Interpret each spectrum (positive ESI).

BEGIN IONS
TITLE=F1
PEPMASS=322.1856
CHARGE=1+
69.0338 100 C4H5O+
70.0654 21
85.0285 21 C4H5O2+
86.0965 21
87.0442 86 C4H7O2+
105.0548 42 C4H9O3+
155.0702 31 C8H11O3+
161.0600 22 C10H9O2+
173.0810 41 C8H13O4+
191.0912 30 C8H15O5+
END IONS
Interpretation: Ion formula C14H28NO7+; adduct and structure open. It comes off at 2.2 min.

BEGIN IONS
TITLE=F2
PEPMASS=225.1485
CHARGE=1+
97.0649 31 C6H9O+
99.0441 100 C5H7O2+
107.0856 45 C8H11+
109.0647 42 C7H9O+
121.1012 30 C9H13+
123.0805 32 C8H11O+
165.1274 32 C11H17O+ (C2H4O2 lost)
167.1068 43 C10H15O2+ (C3H6O lost)
183.1381 71 C11H19O2+ (C2H2O lost)
225.1490 33 C13H21O3+ precursor
END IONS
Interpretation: Ion formula C13H21O3+; adduct and structure open. It comes off at 2.3 min.

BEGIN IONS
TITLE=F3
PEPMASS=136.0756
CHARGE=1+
67.0546 5 C5H7+ (C3H3NO lost)
79.0545 5 C6H7+ (C2H3NO lost)
81.0336 2 C5H5O+ (C3H5N lost)
81.0701 5 C6H9+ (C2HNO lost)
91.0543 28 C7H7+ (CH3NO lost)
93.0699 13 C7H9+ (HNCO lost)
95.0490 9 C6H7O+ (C2H3N lost)
108.0807 5 C7H10N+ (CO lost)
126.0551 4
136.0758 100 C8H10NO+ precursor
END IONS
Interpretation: Ion formula C8H10NO+; adduct and structure open. It comes off at 2.4 min.

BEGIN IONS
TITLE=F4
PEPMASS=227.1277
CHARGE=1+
83.0857 27 C6H11+
95.0490 25 C6H7O+
107.0855 42 C8H11+
109.0649 24 C7H9O+
111.0804 100 C7H11O+
135.0806 36 C9H11O+ (C3H8O3 lost)
153.0910 74 C9H13O2+ (C3H6O2 lost)
169.0860 91 C9H13O3+ (C3H6O lost)
185.1171 20 C10H17O3+ (C2H2O lost)
195.1015 74 C11H15O3+ (CH4O lost)
END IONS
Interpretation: C12H19O4+; most likely C12H18O4 as [M+H]+. No structure assigned. Class: Keto acids and derivatives. It comes off at 2.4 min.

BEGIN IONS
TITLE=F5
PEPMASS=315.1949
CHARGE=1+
81.0700 9 C6H9+
95.0492 13 C6H7O+
107.0855 10 C8H11+
119.0856 7 C9H11+
135.0804 19 C9H11O+
149.0965 9 C10H13O+
177.0911 16 C11H13O2+
259.1324 18 C16H19O3+ (C4H8 lost)
297.1849 11 C20H25O2+ (H2O lost)
315.1953 100 C20H27O3+ precursor
END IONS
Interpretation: Level 4: C20H27O3+. It comes off at 2.4 min.

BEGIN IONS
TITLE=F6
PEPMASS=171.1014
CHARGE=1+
55.0547 5 C4H7+
57.0339 8 C3H5O+
72.0446 7
88.9526 13
89.0710 10
111.0440 100 C6H7O2+ (C3H8O lost)
125.0960 7 C8H13O+ (CH2O2 lost)
130.9663 6
148.9770 11
153.0910 46 C9H13O2+ (H2O lost)
END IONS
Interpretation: C9H15O3+; most likely C9H14O3 as [M+H]+. No structure assigned. It comes off at 2.5 min.

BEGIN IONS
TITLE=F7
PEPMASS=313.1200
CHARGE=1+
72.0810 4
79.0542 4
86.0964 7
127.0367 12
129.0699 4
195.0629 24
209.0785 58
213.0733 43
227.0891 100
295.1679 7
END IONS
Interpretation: No annotation. It comes off at 2.5 min.

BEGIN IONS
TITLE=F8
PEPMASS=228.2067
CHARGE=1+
57.0704 4
72.0810 100 C4H10N+
156.1385 58 C9H18NO+ (C3H8N2 lost)
183.1492 46 C10H19N2O+ (C2H7N lost)
END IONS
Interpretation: Ion formula C12H26N3O+; adduct and structure open. It comes off at 2.5 min.

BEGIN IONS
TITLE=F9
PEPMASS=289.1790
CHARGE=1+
109.0648 25 C7H9O+
145.1012 14 C11H13+
147.0805 14 C10H11O+
173.0961 17 C12H13O+
211.1483 12 C16H19+ (C2H6O3 lost)
215.1069 11 C14H15O2+ (C4H10O lost)
229.1586 36 C16H21O+ (C2H4O2 lost)
233.1172 74 C14H17O3+ (C4H8 lost)
271.1690 21 C18H23O2+ (H2O lost)
289.1790 100 C18H25O3+ precursor
END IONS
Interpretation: Ion formula C18H25O3+; adduct and structure open. It comes off at 2.6 min.

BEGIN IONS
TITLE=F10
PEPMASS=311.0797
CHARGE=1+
92.0494 20 C6H6N+
108.0443 35 C6H6NO+
154.0610 4 C6H8N3O2+
155.0688 6
156.0113 65 C6H6NO2S+
156.0768 75 C6H10N3O2+
173.0583 3
218.0230 12 C6H8N3O4S+ (C6H7N lost)
245.1030 19 C12H13N4O2+ (H2O2S lost)
311.0800 100 C12H15N4O4S+ precursor
END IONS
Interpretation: Level 2: Sulfadimethoxine | C12H14N4O4S | [M+H]+ | c1(OC)cc(NS(=O)(=O)c2ccc(N)cc2)nc(OC)n1 Could also be Sulfadoxine (COc1ncnc(NS(=O)(=O)c2ccc(N)cc2)c1OC). Compound class: Benzenoids > Benzene and substituted derivatives. It comes off at 2.6 min.

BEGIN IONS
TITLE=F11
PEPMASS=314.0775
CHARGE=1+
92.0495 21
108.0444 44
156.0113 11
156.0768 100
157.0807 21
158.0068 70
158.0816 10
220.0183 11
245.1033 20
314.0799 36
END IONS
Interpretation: Unknown. It comes off at 2.6 min.

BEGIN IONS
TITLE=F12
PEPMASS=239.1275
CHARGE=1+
85.0285 41 C4H5O2+
89.0597 100 C4H9O2+
95.0856 24 C7H11+
125.0962 45 C8H13O+
133.0859 38 C6H13O3+
137.0961 44 C9H13O+
161.0961 26 C11H13O+ (C2H6O3 lost)
179.1062 21 C11H15O2+ (C2H4O2 lost)
221.1172 27 C13H17O3+ (H2O lost)
239.1284 30 C13H19O4+ precursor
END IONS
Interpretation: C13H19O4+; most likely C13H18O4 as [M+H]+. No structure assigned. It comes off at 2.6 min.

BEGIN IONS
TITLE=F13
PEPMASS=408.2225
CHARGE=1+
69.0337 100 C4H5O+
87.0441 34 C4H7O2+
155.0703 47 C8H11O3+
173.0806 28 C8H13O4+
191.0913 23 C8H15O5+
259.1167 28 C12H19O6+
277.1275 16 C12H21O7+
389.2065 21 C18H31NO8+•
390.2024 57
408.2181 18 C18H34NO9+ precursor
END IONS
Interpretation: Ion formula C18H34NO9+; adduct and structure open. Class: Carboxylic acids and derivatives. It comes off at 2.7 min.

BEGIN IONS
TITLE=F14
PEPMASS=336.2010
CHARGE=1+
59.0496 19 C3H7O+
69.0338 100 C4H5O+
87.0441 42 C4H7O2+
101.0596 53 C5H9O2+
119.0701 65 C5H11O3+
155.0700 20 C8H11O3+
173.0804 22 C8H13O4+
205.1076 40 C9H17O5+
291.1425 8 C13H23O7+ (C2H7N lost)
336.1996 17 C15H30NO7+ precursor
END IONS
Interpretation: Ion formula C15H30NO7+; adduct and structure open. It comes off at 2.7 min.

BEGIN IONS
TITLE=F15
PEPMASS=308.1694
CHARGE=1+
59.0496 25 C3H7O+
69.0338 100 C4H5O+
87.0441 41 C4H7O2+
101.0597 56 C5H9O2+
119.0703 51 C5H11O3+
155.0702 23 C8H11O3+
173.0808 17 C8H13O4+
187.0965 7 C9H15O4+
191.0914 3
205.1071 18 C9H17O5+
END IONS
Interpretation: C13H26NO7+; most likely C13H22O7 as [M+NH4]+. No structure assigned. Class: Carboxylic acids and derivatives. It comes off at 2.7 min.
Possible structures for C13H22O7 [M+NH4]+ (probability): COC(=O)CC(C)OC(=O)CC(C)OC(=O)CC(C)O, p=0.46 | something else, p=0.54

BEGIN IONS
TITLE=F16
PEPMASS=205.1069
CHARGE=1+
56.9653 3
59.0496 100 C3H7O+
69.0339 13 C4H5O+
87.0442 68 C4H7O2+
91.0542 4 C7H7+
101.0597 68 C5H9O2+
105.0548 4 C4H9O3+
119.0704 38 C5H11O3+ (C4H6O2 lost)
131.0856 9
145.1013 10
END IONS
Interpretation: C9H17O5+; most likely C9H16O5 as [M+H]+. No structure assigned. It comes off at 2.7 min.
Possible structures for C9H16O5 [M+H]+ (probability): [(2R)-4-methoxy-4-oxobutan-2-yl] (3R)-3-hydroxybutanoate, COC(=O)CC(C)OC(=O)CC(C)O (in silico), p=0.11 | something else, p=0.89

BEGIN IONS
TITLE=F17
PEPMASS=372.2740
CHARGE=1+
81.0700 28 C6H9+
85.0285 100 C4H5O2+
86.0965 28 C5H12N+
89.0599 38
95.0859 34 C7H11+
109.1013 19 C8H13+
133.0858 25
160.0037 19
178.0146 76
372.2746 86 C20H38NO5+ precursor
END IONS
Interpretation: acylcarnitine; CAR 13:1;O; C20H37NO5; [M+H]+. It comes off at 2.7 min.

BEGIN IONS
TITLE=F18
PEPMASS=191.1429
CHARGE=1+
71.0494 20 C4H7O+
107.0855 25 C8H11+ (C5H8O lost)
109.0647 97 C7H9O+ (C6H10 lost)
109.1012 75 C8H13+ (C5H6O lost)
121.1011 19 C9H13+ (C4H6O lost)
131.0855 54 C10H11+ (C3H8O lost)
135.0804 100 C9H11O+ (C4H8 lost)
167.9771 29
173.1324 49 C13H17+ (H2O lost)
191.1429 94 C13H19O+ precursor
END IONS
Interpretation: Ion formula C13H19O+; adduct and structure open. It comes off at 2.7 min.

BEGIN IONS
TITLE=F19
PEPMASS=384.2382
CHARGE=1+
59.0496 100 C3H7O+
81.0700 26 C6H9+
91.0542 24 C7H7+
93.0700 23 C7H9+
95.0854 30 C7H11+
100.0757 70
105.0698 23 C8H9+
107.0855 28 C8H11+
117.0910 42 C6H13O2+
146.0813 83
END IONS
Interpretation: Ion formula C20H34NO6+; adduct and structure open. It comes off at 2.8 min.

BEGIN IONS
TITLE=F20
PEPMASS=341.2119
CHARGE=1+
93.0698 33 C7H9+
95.0492 30 C6H7O+
105.0698 57 C8H9+
119.0857 23 C9H11+
121.0646 20 C8H9O+
133.1013 29 C10H13+
151.0754 17 C9H11O2+
156.0325 43
161.0959 27 C11H13O+
341.2113 100 C22H29O3+ precursor
END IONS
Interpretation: Ion formula C22H29O3+; adduct and structure open. It comes off at 2.8 min.

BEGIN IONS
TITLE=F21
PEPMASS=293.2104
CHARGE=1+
67.0545 20 C5H7+
81.0700 23 C6H9+
93.0699 20 C7H9+
95.0855 22 C7H11+
105.0699 17 C8H9+
119.0855 21 C9H11+
121.1011 17 C9H13+
133.1011 27 C10H13+
257.1897 17 C18H25O+ (2 H2O lost)
275.2000 100 C18H27O2+ (H2O lost)
END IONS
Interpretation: Ion formula C18H29O3+; adduct and structure open. It comes off at 2.8 min.

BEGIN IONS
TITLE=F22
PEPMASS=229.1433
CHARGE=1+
95.0491 7 C6H7O+
109.1012 100 C8H13+
123.1168 15 C9H15+
127.1117 61 C8H15O+
133.1014 8 C10H13+ (C2H8O4 lost)
137.0959 13 C9H13O+ (C3H8O3 lost)
161.0958 9 C11H13O+ (CH8O3 lost)
173.1174 13 C9H17O3+ (C3H4O lost)
179.1065 24 C11H15O2+ (CH6O2 lost)
197.1172 11 C11H17O3+ (CH4O lost)
END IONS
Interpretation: C12H21O4+; most likely C12H20O4 as [M+H]+. No structure assigned. Class: Keto acids and derivatives. It comes off at 2.8 min.

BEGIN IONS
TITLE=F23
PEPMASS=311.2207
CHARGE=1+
67.0545 21 C5H7+
81.0699 30 C6H9+
93.0698 35 C7H9+
95.0854 30 C7H11+
105.0697 24 C8H9+
119.0855 30 C9H11+
121.1011 23 C9H13+
133.1011 33 C10H13+
275.2002 100 C18H27O2+ (2 H2O lost)
293.2104 21 C18H29O3+ (H2O lost)
END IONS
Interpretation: Ion formula C18H31O4+; adduct and structure open. Class: Fatty Acyls. It comes off at 2.8 min.

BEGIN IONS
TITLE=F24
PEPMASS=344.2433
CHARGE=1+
79.0544 56 C6H7+
81.0700 66 C6H9+
93.0699 58 C7H9+
107.0855 63 C8H11+
121.1012 100 C9H13+
131.0855 56 C10H11+
133.1011 56 C10H13+
153.0910 79 C9H13O2+
175.1117 79 C12H15O+
273.1844 67 C18H25O2+ (H9NO3 lost)
END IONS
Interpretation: C18H34NO5+; most likely C18H30O5 as [M+NH4]+. No structure assigned. It comes off at 2.8 min.

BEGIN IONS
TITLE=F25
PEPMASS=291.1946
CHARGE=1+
79.0545 49 C6H7+
81.0700 77 C6H9+
93.0699 53 C7H9+
95.0855 50 C7H11+
105.0699 51 C8H9+
107.0855 49 C8H11+
119.0856 59 C9H11+
175.1118 60 C12H15O+
273.1845 100 C18H25O2+ (H2O lost)
291.1941 73 C18H27O3+ precursor
END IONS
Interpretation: Ion formula C18H27O3+; adduct and structure open. It comes off at 2.8 min.

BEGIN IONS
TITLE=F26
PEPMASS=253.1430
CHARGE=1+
81.0702 17 C6H9+
87.0444 17 C4H7O2+
95.0493 18 C6H7O+
123.0440 100 C7H7O2+
147.0808 14 C10H11O+
161.1327 33 C12H17+ (C2H4O4 lost)
171.1169 21 C13H15+ (CH6O4 lost)
189.1274 33 C13H17O+ (CH2O2 + H2O lost)
235.1324 27 C14H19O3+ (H2O lost)
253.1425 57 C14H21O4+ precursor
END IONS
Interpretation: C14H21O4+; most likely C14H20O4 as [M+H]+. No structure assigned. It comes off at 2.9 min.

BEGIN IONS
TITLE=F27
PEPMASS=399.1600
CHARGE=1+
81.0701 6 C6H9+
131.0854 5 C10H11+
178.0145 6
195.0627 11 C8H12NaO4+
209.0785 18 C9H14NaO4+
213.0733 19 C8H14NaO5+
227.0891 24 C9H16NaO5+
295.1145 32 C13H20NaO6+
313.1250 24 C13H22NaO7+ (C4H6O2 lost)
399.1625 100 C17H28NaO9+ precursor
END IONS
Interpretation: C17H28NaO9+; most likely C17H28O9 as [M+Na]+. No structure assigned. Class: Carboxylic acids and derivatives. It comes off at 2.9 min.
Possible structures for C17H28O9 [M+Na]+ (probability): COC(=O)CC(C)OC(=O)CC(C)OC(=O)CC(C)OC(=O)CC(C)O (in silico), p=0.10 | something else, p=0.90

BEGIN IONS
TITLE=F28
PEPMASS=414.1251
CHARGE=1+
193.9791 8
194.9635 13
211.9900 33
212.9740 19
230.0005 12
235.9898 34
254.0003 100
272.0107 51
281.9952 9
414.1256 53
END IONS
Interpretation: No confident match or formula. It comes off at 2.9 min.

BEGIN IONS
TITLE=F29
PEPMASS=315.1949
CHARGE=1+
81.0699 66 C6H9+
85.0285 100 C4H5O2+
93.0699 54 C7H9+
117.0699 54 C9H9+
129.0696 48 C10H9+
131.0854 52 C10H11+
145.1012 75 C11H13+
212.2009 55
297.1845 65 C20H25O2+ (H2O lost)
315.1966 78 C20H27O3+ precursor
END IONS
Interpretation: Ion formula C20H27O3+; adduct and structure open. It comes off at 2.9 min.

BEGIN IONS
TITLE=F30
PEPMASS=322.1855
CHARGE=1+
59.0495 33 C3H7O+
69.0338 58 C4H5O+
83.0492 52 C5H7O+
87.0441 36 C4H7O2+
101.0597 100 C5H9O2+
115.0753 16 C6H11O2+
119.0703 65 C5H11O3+
169.0858 16 C9H13O3+
187.0961 12 C9H15O4+
205.1071 16 C9H17O5+
END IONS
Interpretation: C14H28NO7+; most likely C14H24O7 as [M+NH4]+. No structure assigned. Class: Carboxylic acids and derivatives. It comes off at 3.0 min.
Possible structures for C14H24O7 [M+NH4]+ (probability): COC(=O)CC(C)OC(=O)CC(C)OC(=O)CC(C)OC, p=0.14 | CCC(CC(=O)OC(C)CC(=O)OC)OC(=O)CC(C)O (in silico), p=0.03 | something else, p=0.83

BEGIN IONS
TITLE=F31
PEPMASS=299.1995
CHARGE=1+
117.0698 20 C9H9+
129.0698 23 C10H9+
131.0856 16 C10H11+
143.0855 21 C11H11+
157.1012 23 C12H13+
171.1168 38 C13H15+
197.1323 16 C15H17+
263.1788 20 C20H23+ (2 H2O lost)
281.1895 28 C20H25O+ (H2O lost)
299.1998 100 C20H27O2+ precursor
END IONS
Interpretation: Ion formula C20H27O2+; adduct and structure open. It comes off at 3.0 min.

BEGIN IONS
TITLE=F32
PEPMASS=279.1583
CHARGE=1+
55.0184 16 C3H3O+
79.0544 31 C6H7+
81.0700 15 C6H9+
85.0649 15 C5H9O+
95.0492 28 C6H7O+
97.0649 39 C6H9O+
113.0597 67 C6H9O2+
125.0597 100 C7H9O2+
149.0962 16 C10H13O+
177.0912 38 C11H13O2+
END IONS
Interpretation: C16H23O4+; most likely C16H22O4 as [M+H]+. No structure assigned. It comes off at 3.0 min.
Possible structures for C16H22O4 [M+H]+ (probability): C1=CC2OCCCC2OC1C1C=CC2OCCCC2O1, p=0.08 | something else, p=0.92

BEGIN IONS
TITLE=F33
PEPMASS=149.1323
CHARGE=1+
79.0544 23 C6H7+ (C5H10 lost)
81.0700 38 C6H9+ (C5H8 lost)
87.0440 11
91.0541 11 C7H7+ (C4H10 lost)
93.0698 83 C7H9+ (C4H8 lost)
99.0032 13
107.0855 66 C8H11+ (C3H6 lost)
121.1010 29 C9H13+ (C2H4 lost)
122.0192 37
149.1324 100 C11H17+ precursor
END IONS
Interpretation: Ion formula C11H17+; adduct and structure open. May be an in-source fragment. It comes off at 3.0 min.

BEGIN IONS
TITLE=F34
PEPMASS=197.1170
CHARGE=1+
85.0285 33 C4H5O2+
93.0698 21 C7H9+
95.0855 26 C7H11+
107.0491 38 C7H7O+ (C4H10O2 lost)
119.0856 50 C9H11+ (C2H6O3 lost)
121.0647 61 C8H9O+ (C3H8O2 lost)
123.0804 100 C8H11O+ (C3H6O2 lost)
137.0960 49 C9H13O+ (C2H4O2 lost)
147.0805 22 C10H11O+ (CH6O2 lost)
165.0911 72 C10H13O2+ (CH4O lost)
END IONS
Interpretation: Ion formula C11H17O3+; adduct and structure open. It comes off at 3.0 min.

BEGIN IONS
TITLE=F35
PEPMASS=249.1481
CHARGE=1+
79.0544 5 C6H7+
81.0700 12 C6H9+
107.0855 14 C8H11+
109.0648 7 C7H9O+
111.0441 10 C6H7O2+
137.0598 100 C8H9O2+
138.0630 4
185.1326 6 C14H17+ (CH2O2 + H2O lost)
203.1431 6 C14H19O+ (CH2O2 lost)
249.1483 7 C15H21O3+ precursor
END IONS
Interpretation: Ion formula C15H21O3+; adduct and structure open. It comes off at 3.0 min.

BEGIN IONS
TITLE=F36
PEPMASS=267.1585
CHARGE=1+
81.0700 7 C6H9+
107.0855 13 C8H11+
111.0441 11 C6H7O2+
137.0598 100 C8H9O2+
175.1482 6 C13H19+ (C2H4O4 lost)
185.1325 8 C14H17+ (CH6O4 lost)
203.1433 10 C14H19O+ (CH2O2 + H2O lost)
213.1273 7 C15H17O+ (3 H2O lost)
249.1483 27 C15H21O3+ (H2O lost)
267.1587 27 C15H23O4+ precursor
END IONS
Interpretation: Ion formula C15H23O4+; adduct and structure open. It comes off at 3.0 min.

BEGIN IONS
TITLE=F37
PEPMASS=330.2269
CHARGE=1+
81.0699 37 C6H9+
105.0699 22 C8H9+
109.0648 33 C7H9O+
119.0856 23 C9H11+
121.1013 22 C9H13+
137.0599 23 C8H9O2+
143.0857 24 C11H11+
147.0807 23 C10H11O+
161.0964 22 C11H13O+
267.1583 100 C15H23O4+ (C2H9NO lost)
END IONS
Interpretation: C17H32NO5+; most likely C17H28O5 as [M+NH4]+. No structure assigned. It comes off at 3.0 min.

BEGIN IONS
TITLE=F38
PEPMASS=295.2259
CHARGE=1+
67.0545 51 C5H7+
71.0858 60 C5H11+
81.0700 64 C6H9+
83.0857 36 C6H11+
93.0700 42 C7H9+
95.0855 46 C7H11+
99.0805 53 C6H11O+
107.0855 39 C8H11+
151.1117 49 C10H15O+
277.2157 100 C18H29O2+ (H2O lost)
END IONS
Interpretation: Ion formula C18H31O3+; adduct and structure open. Class: Fatty Acyls. It comes off at 3.1 min.

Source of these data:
Source given for the study: environmental samples
Acquired on: Q Exactive
Preparation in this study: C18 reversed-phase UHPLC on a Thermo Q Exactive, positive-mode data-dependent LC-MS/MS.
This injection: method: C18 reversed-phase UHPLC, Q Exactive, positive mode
Data set: EMP 500 Metabolomics
MassIVE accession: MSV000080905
